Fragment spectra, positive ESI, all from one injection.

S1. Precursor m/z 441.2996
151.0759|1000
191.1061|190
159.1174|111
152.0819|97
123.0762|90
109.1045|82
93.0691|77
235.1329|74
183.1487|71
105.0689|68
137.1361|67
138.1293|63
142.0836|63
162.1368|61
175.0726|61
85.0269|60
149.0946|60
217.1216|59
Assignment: Ion formula C28H41O4+; adduct and structure open. Estimated probability 0.92. It comes off at 6.6 min.
Ranked candidates for C28H40O4 [M+H]+: 13'-carboxy-gamma-tocotrienol, CC(=CCCC(C)=CCCC1(C)CCc2cc(O)c(C)c(C)c2O1)CCC=C(C)C(=O)O (0.10) | other (0.90)
Peaks: 235.1329 C14H19O3+ | 217.1216 C14H17O2+ | 191.1061 C12H15O2+ | 159.1174 C12H15+ | 151.0759 C9H11O2+ | 149.0946 C10H13O+ | 105.0689 C8H9+ | 93.0691 C7H9+

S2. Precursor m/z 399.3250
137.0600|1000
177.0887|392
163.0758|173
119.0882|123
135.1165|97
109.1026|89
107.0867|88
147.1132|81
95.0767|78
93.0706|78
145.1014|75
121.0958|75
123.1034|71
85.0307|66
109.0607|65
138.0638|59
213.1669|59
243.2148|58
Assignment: Ion formula C27H43O2+; adduct and structure open. Estimated probability 0.92. It comes off at 7.1 min.
Peaks: 163.0758 C10H11O2+ | 145.1014 C11H13+ | 137.0600 C8H9O2+ | 135.1165 C10H15+ | 93.0706 C7H9+

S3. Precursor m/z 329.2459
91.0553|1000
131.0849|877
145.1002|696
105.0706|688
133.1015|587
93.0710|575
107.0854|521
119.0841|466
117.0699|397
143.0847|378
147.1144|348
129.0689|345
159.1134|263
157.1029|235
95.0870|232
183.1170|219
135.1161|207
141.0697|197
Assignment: Ion formula C22H33O2+; adduct and structure open. Estimated probability 1.00. It comes off at 8.1 min.
Peaks: 183.1170 C14H15+ | 145.1002 C11H13+ | 143.0847 C11H11+ | 141.0697 C11H9+ | 135.1161 C10H15+ | 133.1015 C10H13+ | 131.0849 C10H11+ | 129.0689 C10H9+ | 119.0841 C9H11+ | 117.0699 C9H9+ | 107.0854 C8H11+ | 105.0706 C8H9+ | 91.0553 C7H7+

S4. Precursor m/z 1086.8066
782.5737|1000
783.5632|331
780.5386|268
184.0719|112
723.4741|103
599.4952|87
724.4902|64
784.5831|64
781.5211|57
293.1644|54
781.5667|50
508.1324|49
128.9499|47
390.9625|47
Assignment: No annotation. It comes off at 8.2 min.

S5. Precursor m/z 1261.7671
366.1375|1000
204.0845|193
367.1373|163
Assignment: Unknown. It comes off at 8.8 min.

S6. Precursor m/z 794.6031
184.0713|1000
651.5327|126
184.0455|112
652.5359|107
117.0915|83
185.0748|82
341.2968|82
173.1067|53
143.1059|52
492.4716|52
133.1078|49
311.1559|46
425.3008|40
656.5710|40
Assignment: Level 3: PC O-38:5 | C46H84NO7P | [M+H]+. It comes off at 9.2 min.
Peaks: 656.5710 C39H79NO4P+ | 184.0713 C9H12O4+• | 143.1059 C8H15O2+ | 117.0915 C6H13O2+

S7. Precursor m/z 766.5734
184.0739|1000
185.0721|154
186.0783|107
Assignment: Level 3: PC O-36:5 | C44H80NO7P | [M+H]+. It comes off at 9.2 min.

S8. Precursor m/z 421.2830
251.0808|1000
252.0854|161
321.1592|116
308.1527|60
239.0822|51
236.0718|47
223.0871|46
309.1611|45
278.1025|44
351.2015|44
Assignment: C27H37N2O2+; most likely C27H36N2O2 as [M+H]+. No structure assigned. Estimated probability 0.96. It comes off at 10.0 min.
Ranked candidates for C27H36N2O2 [M+H]+: 1-(2-ethylhexylamino)-4-(pentylamino)anthracene-9,10-dione, CCCCCNc1ccc(NCC(CC)CCCC)c2c1C(=O)c1ccccc1C2=O (0.10) | CCCCCCCCNc1ccc(NCCCCC)c2c1C(=O)c1ccccc1C2=O (in silico) (0.09) | CCCCC(CC)CNc1ccc(NCCC(C)C)c2c1C(=O)c1ccccc1C2=O (0.09) | other (0.72)
Peaks: 321.1592 C20H21N2O2+ | 309.1611 C19H21N2O2+ | 251.0808 C15H11N2O2+ | 239.0822 C14H11N2O2+ | 236.0718 C15H10NO2+ | 223.0871 C14H11N2O+

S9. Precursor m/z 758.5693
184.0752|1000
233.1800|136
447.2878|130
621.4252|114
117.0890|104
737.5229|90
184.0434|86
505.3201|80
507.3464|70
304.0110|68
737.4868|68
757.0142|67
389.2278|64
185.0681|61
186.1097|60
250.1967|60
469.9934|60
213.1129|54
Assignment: [M+H]+ of PC 34:2, C42H80NO8P. Estimated probability 1.00. It comes off at 11.3 min.
Peaks: 507.3464 C26H52O7P+ | 447.2878 C23H44O6P+ | 213.1129 C11H17O4+ | 184.0752 C12H10NO+

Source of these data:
Source: Mus musculus
Mass spectrometer: maXis
Study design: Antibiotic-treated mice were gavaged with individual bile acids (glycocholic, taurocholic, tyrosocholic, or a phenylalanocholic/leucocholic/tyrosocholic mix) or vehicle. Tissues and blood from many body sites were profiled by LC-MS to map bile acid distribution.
Preparation in this study: Frozen tissue extracted with methanol-water (7:3), sulfadimethoxine internal standard; reverse phase C18 LC, ESI positive, maXis Impact HD QTOF.
Material: caecum
Health: healthy
Background: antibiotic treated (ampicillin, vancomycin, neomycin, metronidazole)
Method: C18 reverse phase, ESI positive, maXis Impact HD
Treatment: gavage of Taurocholic acid
Extract: methanol-water (7:3)
Study: Antibiotic Mice All Tissue
Tags: Antibiotics, Bile Acids, Mice tissue
